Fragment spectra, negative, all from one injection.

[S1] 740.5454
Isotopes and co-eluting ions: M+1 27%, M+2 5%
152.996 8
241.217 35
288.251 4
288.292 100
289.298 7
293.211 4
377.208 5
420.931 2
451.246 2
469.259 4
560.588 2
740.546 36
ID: No confident match or formula. Retention time: 9.4 min. Collision energy 30.

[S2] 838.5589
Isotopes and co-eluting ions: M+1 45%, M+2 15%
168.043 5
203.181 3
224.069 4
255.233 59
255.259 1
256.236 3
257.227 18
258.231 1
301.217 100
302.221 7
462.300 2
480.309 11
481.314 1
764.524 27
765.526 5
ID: Level 3: PC 16:0_20:5 | C44H78NO8P | [M+CH3COO]-. Retention time: 9.5 min. Collision energy 30.

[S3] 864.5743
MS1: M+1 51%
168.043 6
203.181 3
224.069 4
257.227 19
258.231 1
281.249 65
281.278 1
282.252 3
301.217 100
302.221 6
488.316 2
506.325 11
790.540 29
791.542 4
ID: PC 18:1_20:5, C46H80NO8P, [M+CH3COO]-; phosphatidylcholine by its class-specific fragments. Retention time: 9.5 min. Collision energy 30.

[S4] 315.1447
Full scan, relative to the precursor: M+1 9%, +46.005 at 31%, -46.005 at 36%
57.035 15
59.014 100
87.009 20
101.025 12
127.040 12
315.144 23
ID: Ion formula C15H23O7-; adduct and structure open. Estimated probability 0.91. Retention time: 9.6 min. Collision energy 30.

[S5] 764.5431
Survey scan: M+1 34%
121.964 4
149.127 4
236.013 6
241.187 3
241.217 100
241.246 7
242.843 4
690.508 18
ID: Fragments are those of a phosphatidylcholine. Mass fits PC 15:0_15:0, C38H76NO8P, as [M+CH3COO]-. Retention time: 9.7 min. Collision energy 30.

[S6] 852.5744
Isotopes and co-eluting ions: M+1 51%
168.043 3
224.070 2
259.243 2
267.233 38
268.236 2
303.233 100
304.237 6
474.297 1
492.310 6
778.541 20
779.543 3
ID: Fragments are those of a phosphatidylcholine. Mass fits PC 17:1_20:4, C45H80NO8P, as [M+CH3COO]-. Chain lengths come from the fragments; sn-positions and double-bond positions are open. Retention time: 9.7 min. Collision energy 30.

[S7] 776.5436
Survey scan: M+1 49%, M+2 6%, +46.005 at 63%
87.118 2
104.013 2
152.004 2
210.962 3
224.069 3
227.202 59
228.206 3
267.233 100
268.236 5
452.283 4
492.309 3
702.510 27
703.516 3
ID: Head-group and chain ions give phosphatidylcholine: PC 14:0_17:1, C39H76NO8P, [M+CH3COO]-. Retention time: 9.8 min. Collision energy 30.

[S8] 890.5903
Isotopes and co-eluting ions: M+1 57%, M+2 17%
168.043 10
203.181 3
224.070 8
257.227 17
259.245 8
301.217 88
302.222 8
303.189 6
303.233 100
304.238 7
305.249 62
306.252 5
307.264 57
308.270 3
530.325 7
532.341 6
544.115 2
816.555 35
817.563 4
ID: Lipid: PC 40:7 (C48H82NO8P, [M+CH3COO]-). Retention time: 10.0 min. Collision energy 30.

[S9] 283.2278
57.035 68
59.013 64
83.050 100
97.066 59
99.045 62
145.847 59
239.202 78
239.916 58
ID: Ion formula C17H31O3-; adduct and structure open. Estimated probability 0.95. Retention time: 10.1 min. Collision energy 30.

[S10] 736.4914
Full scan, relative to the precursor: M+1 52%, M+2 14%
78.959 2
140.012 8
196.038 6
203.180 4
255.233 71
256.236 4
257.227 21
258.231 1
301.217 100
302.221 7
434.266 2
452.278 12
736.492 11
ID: Head-group and chain ions give phosphatidylethanolamine: PE 16:0_20:5, C41H72NO8P, [M-H]-. Retention time: 10.1 min. Collision energy 30.

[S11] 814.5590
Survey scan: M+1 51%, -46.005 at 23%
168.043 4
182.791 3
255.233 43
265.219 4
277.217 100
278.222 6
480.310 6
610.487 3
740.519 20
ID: Lipid: PC 16:0_18:3 (C42H78NO8P, [M+CH3COO]-). Retention time: 10.1 min. Collision energy 30.

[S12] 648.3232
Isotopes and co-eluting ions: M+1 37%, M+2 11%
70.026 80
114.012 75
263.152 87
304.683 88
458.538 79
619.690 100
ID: No confident match or formula. Retention time: 10.1 min. Collision energy 30.

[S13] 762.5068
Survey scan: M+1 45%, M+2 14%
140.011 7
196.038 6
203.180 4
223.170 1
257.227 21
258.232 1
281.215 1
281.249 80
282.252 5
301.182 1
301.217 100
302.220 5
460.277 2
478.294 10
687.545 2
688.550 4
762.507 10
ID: Lipid: PE 18:1_20:5 (C43H74NO8P, [M-H]-). Retention time: 10.1 min. Collision energy 30.

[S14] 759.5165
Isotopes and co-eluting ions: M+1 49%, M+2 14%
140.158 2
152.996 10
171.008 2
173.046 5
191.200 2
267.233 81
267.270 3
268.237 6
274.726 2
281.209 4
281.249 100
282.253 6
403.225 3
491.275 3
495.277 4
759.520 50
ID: Fragments are those of a phosphatidylglycerol (or its isomer BMP). Mass fits PG 17:1_18:1, C41H77O10P, as [M-H]-. Retention time: 10.1 min. Collision energy 30.

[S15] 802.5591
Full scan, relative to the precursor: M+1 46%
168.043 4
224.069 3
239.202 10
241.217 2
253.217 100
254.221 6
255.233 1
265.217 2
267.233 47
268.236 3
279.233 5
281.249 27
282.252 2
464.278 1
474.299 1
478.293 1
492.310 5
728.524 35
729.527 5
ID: Lipid: PC 16:1_17:1 (C41H78NO8P, [M+CH3COO]-). Retention time: 10.1 min. Collision energy 30.

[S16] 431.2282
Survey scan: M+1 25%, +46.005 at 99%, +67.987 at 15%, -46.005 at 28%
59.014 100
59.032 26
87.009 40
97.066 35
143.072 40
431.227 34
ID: Tentative composition C21H35O9-. Estimated probability 0.85. Retention time: 10.2 min. Collision energy 30.

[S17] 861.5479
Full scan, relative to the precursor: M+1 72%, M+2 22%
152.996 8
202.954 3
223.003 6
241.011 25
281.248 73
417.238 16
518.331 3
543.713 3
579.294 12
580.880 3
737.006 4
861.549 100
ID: phosphatidylinositol; PI 18:1_18:1; C45H83O13P; [M-H]-. Retention time: 10.2 min. Collision energy 30.

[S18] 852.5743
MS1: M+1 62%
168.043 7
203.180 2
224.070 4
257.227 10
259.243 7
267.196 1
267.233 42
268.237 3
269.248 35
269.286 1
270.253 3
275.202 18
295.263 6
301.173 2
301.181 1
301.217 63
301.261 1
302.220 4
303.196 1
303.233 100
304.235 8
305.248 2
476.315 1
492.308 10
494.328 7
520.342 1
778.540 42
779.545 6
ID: Level 3: PC 37:5 | C45H80NO8P | [M+CH3COO]-. Retention time: 10.3 min. Collision energy 30.

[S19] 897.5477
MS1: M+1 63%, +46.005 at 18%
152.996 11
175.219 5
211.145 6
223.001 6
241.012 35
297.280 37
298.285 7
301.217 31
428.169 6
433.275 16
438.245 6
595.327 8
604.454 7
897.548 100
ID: Lipid: PI 19:0_20:5 (C48H83O13P, [M-H]-). Retention time: 10.3 min. Collision energy 30.

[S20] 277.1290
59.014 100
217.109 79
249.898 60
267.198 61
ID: Ion formula C12H21O7-; adduct and structure open. Estimated probability 0.91. Retention time: 10.4 min. Collision energy 30.

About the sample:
Organism: Caenorhabditis elegans
MS platform: Thermo Orbitrap ID-X Tribrid
Method: negative mode lipidomics, C18
Medium: NGM plates with OP50, 51 mM NaCl
Material: whole worms (day 1 adults)
Genotype: osm-8(dr170) mutant
Time: day 1 adult
Sample metadata: sample source: C.Elegans tissue
Study: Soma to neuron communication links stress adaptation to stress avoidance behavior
